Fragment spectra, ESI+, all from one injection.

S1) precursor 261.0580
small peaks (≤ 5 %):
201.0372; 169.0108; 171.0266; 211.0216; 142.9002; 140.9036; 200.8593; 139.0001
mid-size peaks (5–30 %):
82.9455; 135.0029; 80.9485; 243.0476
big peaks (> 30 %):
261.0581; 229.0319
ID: Ion C8H14NaO8+, likely [M+Na]+ of C8H14O8; structure open. Estimated probability 0.97. RT = 21 s.
Ranked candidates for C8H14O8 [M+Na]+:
  mucic acid dimethyl ester, COC(=O)C(O)C(O)C(O)C(O)C(=O)OC (0.15)
  COC1(C(=O)O)OC(CO)C(O)C(O)C1O (0.09)
  something else (0.76)
Assigned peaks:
  169.0108: C5H6NaO5+ (loss of C3H8O3)
  201.0372: C6H10NaO6+ (loss of C2H4O2)
  229.0319: C7H10NaO7+ (loss of CH4O)
  243.0476: C8H12NaO7+ (loss of H2O)
  261.0581: precursor

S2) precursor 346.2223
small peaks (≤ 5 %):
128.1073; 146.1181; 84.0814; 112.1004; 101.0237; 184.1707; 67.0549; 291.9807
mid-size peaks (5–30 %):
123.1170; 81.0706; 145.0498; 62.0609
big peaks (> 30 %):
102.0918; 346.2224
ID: Ion formula C17H32NO6+; adduct and structure open. Estimated probability 0.99. RT = 60 s.
Assigned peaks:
  62.0609: C2H8NO+
  81.0706: C6H9+
  102.0918: C5H12NO+
  123.1170: C9H15+
  128.1073: C7H14NO+
  145.0498: C6H9O4+
  346.2224: precursor

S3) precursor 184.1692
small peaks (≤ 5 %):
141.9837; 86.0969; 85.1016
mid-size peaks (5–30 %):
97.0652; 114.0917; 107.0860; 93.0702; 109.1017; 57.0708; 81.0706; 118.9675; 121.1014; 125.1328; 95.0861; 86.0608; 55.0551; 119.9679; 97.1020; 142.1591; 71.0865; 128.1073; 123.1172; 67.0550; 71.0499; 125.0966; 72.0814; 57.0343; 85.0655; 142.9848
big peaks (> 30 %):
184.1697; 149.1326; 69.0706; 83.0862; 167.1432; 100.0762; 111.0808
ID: Ion formula C11H22NO+; adduct and structure open. Estimated probability 0.99. RT = 546 s.
Ranked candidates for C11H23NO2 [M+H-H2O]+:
  3-hydroxyundecanamide, CCCCCCCCC(O)CC(N)=O (0.23)
  something else (0.77)
Assigned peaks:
  55.0551: C4H7+ (loss of C7H15NO)
  57.0343: C3H5O+ (loss of C8H17N)
  57.0708: C4H9+ (loss of C7H13NO)
  67.0550: C5H7+ (loss of C6H15NO)
  69.0706: C5H9+ (loss of C6H13NO)
  71.0499: C4H7O+ (loss of C7H15N)
  71.0865: C5H11+ (loss of C6H11NO)
  72.0814: C4H10N+ (loss of C7H12O)
  81.0706: C6H9+ (loss of C5H13NO)
  83.0862: C6H11+ (loss of C5H11NO)
  85.0655: C5H9O+ (loss of C6H13N)
  85.1016: C6H13+ (loss of C5H9NO)
  86.0608: C4H8NO+ (loss of C7H14)
  86.0969: C5H12N+ (loss of C6H10O)
  93.0702: C7H9+ (loss of C4H13NO)
  95.0861: C7H11+ (loss of C4H11NO)
  97.0652: C6H9O+ (loss of C5H13N)
  97.1020: C7H13+ (loss of C4H9NO)
  100.0762: C5H10NO+ (loss of C6H12)
  107.0860: C8H11+ (loss of C3H11NO)
  109.1017: C8H13+ (loss of C3H9NO)
  111.0808: C7H11O+ (loss of C4H11N)
  114.0917: C6H12NO+ (loss of C5H10)
  121.1014: C9H13+ (loss of C2H9NO)
  123.1172: C9H15+ (loss of C2H7NO)
  125.0966: C8H13O+ (loss of C3H9N)
  125.1328: C9H17+ (loss of C2H5NO)
  128.1073: C7H14NO+ (loss of C4H8)
  142.1591: C9H20N+ (loss of C2H2O)
  149.1326: C11H17+ (loss of H2O + NH3)
  167.1432: C11H19O+ (loss of NH3)
  184.1697: precursor

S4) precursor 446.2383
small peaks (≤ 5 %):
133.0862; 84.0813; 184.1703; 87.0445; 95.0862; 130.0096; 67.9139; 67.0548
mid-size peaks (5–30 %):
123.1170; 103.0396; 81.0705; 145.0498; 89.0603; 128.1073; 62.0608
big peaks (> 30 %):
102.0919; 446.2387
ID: Formula only (level 4): ion C21H36NO9+; adduct uncertain. RT = 158 s.
Assigned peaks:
  81.0705: C6H9+
  89.0603: C4H9O2+
  103.0396: C4H7O3+
  123.1170: C9H15+
  145.0498: C6H9O4+
  446.2387: precursor

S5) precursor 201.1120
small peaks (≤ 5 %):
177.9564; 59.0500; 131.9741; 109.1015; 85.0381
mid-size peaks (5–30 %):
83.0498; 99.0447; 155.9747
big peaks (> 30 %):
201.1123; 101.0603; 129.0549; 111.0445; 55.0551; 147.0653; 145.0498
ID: Ion formula C10H17O4+; adduct and structure open. Estimated probability 1.00. RT = 220 s.
Assigned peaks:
  55.0551: C4H7+ (loss of C6H10O4)
  59.0500: C3H7O+ (loss of C7H10O3)
  83.0498: C5H7O+ (loss of C5H10O3)
  99.0447: C5H7O2+ (loss of C5H10O2)
  101.0603: C5H9O2+ (loss of C5H8O2)
  111.0445: C6H7O2+ (loss of C4H10O2)
  129.0549: C6H9O3+ (loss of C4H8O)
  145.0498: C6H9O4+ (loss of C4H8)
  147.0653: C6H11O4+ (loss of C4H6)
  201.1123: precursor

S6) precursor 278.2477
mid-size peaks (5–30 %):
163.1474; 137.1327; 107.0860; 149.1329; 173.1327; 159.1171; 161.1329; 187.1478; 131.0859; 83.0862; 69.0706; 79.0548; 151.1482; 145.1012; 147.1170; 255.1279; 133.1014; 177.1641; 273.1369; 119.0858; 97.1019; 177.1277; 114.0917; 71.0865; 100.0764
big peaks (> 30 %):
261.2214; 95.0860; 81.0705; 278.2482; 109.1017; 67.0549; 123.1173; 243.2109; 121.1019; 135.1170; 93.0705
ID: Ion formula C18H32NO+; adduct and structure open. Estimated probability 0.98. RT = 413 s.
Assigned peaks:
  67.0549: C5H7+
  69.0706: C5H9+
  71.0865: C5H11+
  79.0548: C6H7+ (loss of C12H25NO)
  81.0705: C6H9+ (loss of C12H23NO)
  83.0862: C6H11+ (loss of C12H21NO)
  93.0705: C7H9+ (loss of C11H23NO)
  95.0860: C7H11+ (loss of C11H21NO)
  97.1019: C7H13+ (loss of C11H19NO)
  100.0764: C5H10NO+ (loss of C13H22)
  107.0860: C8H11+ (loss of C10H21NO)
  109.1017: C8H13+ (loss of C10H19NO)
  114.0917: C6H12NO+ (loss of C12H20)
  119.0858: C9H11+ (loss of C9H21NO)
  121.1019: C9H13+ (loss of C9H19NO)
  123.1173: C9H15+ (loss of C9H17NO)
  131.0859: C10H11+ (loss of C8H21NO)
  133.1014: C10H13+ (loss of C8H19NO)
  135.1170: C10H15+ (loss of C8H17NO)
  137.1327: C10H17+ (loss of C8H15NO)
  145.1012: C11H13+ (loss of C7H19NO)
  147.1170: C11H15+ (loss of C7H17NO)
  149.1329: C11H17+ (loss of C7H15NO)
  151.1482: C11H19+ (loss of C7H13NO)
  161.1329: C12H17+ (loss of C6H15NO)
  177.1277: C12H17O+ (loss of C6H15N)
  177.1641: C13H21+ (loss of C5H11NO)
  243.2109: C18H27+ (loss of H2O + NH3)
  261.2214: C18H29O+ (loss of NH3)
  278.2482: precursor

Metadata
Source: Homo sapiens
MS platform: Q Exactive
Study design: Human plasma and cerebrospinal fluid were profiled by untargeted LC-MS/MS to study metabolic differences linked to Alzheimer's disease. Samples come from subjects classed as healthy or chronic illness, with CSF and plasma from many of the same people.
Sample metadata: material: cerebrospinal fluid; clinical group: Alzheimer's disease or chronic illness; method: C18 reverse phase, positive mode, Q Exactive; extract: methanol-water (4:1)
Data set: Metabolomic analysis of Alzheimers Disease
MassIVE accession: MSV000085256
